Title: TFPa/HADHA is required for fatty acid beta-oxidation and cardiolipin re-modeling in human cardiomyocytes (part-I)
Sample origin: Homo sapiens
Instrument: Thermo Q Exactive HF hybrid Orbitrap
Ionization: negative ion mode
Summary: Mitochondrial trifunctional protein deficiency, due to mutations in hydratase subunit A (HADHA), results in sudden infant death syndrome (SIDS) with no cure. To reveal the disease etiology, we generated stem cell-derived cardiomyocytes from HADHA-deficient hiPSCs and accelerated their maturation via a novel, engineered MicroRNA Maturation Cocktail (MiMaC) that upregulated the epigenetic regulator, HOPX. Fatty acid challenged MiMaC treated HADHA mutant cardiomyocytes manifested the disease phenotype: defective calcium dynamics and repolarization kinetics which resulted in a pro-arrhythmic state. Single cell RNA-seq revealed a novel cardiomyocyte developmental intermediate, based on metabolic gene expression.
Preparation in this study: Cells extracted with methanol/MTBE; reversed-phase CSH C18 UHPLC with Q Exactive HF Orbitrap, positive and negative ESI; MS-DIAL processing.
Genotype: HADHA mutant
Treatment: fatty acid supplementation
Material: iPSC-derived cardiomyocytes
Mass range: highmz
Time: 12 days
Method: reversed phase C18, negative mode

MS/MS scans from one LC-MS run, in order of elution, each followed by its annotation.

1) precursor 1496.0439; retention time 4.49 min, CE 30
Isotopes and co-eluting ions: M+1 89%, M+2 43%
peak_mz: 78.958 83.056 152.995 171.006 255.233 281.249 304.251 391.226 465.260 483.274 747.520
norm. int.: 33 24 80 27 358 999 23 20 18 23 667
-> Ion formula C80H153O20P2-; adduct and structure open. Likely class: Glycerophospholipids. Another ion of the same compound would help confirm this.
Assigned peaks: 255.233 C16H31O2-

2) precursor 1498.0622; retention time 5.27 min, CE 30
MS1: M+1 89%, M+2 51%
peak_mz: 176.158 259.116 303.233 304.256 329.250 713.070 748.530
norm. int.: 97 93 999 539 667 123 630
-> Lipid PE O-38:6 (C43H76NO7P, [2M-H]-); chains and positions are not fixed. Another ion of the same compound would help confirm this.
Assigned peaks: 259.116 C7H19N2O8-; 303.233 C20H31O2-

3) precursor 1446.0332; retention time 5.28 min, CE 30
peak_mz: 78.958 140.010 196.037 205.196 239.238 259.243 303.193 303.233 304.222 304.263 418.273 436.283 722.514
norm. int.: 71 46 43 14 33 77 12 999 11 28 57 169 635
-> Ion formula C82H147N2O14P2-; adduct and structure open. Likely class: Glycerophospholipids. Another ion of the same compound would help confirm this.
Assigned peaks: 196.037 C5H11NO5P-; 259.243 C19H31-; 303.233 C20H31O2-; 436.283 C21H43NO6P-

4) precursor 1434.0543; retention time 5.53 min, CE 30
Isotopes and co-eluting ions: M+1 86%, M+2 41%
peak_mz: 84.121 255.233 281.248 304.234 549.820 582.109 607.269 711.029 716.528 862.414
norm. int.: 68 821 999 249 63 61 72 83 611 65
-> Lipid PE 34:1 (C39H76NO8P, [2M-H]-); chains and positions are not fixed. Another ion of the same compound would help confirm this.
Assigned peaks: 255.233 C16H31O2-

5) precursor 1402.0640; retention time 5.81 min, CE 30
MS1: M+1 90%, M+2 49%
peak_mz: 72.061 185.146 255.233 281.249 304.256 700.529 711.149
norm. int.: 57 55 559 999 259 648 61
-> Ion formula C78H151N2O14P2-; adduct and structure open. Likely class: Glycerophospholipids. Another ion of the same compound would help confirm this.
Assigned peaks: 255.233 C16H31O2-

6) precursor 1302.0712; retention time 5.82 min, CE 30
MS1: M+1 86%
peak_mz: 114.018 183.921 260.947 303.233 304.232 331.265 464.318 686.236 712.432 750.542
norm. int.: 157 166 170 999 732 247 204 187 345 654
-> No confident match or formula.

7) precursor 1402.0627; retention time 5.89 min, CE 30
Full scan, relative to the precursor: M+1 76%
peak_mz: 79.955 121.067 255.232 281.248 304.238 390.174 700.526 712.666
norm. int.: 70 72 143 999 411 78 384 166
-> Ion formula C78H151N2O14P2-; adduct and structure open. Likely class: Glycerophospholipids. Another ion of the same compound would help confirm this.
Assigned peaks: 121.067 C8H9O-; 255.232 C16H31O2-

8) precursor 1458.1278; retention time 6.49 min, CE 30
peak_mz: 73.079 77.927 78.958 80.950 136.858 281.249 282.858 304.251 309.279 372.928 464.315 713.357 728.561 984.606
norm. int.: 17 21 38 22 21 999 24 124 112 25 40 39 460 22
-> Ion formula C82H159N2O14P2-; adduct and structure open. Likely class: Glycerophospholipids. Another ion of the same compound would help confirm this.
Assigned peaks: 304.251 C19H32N2O-•; 309.279 C20H37O2-
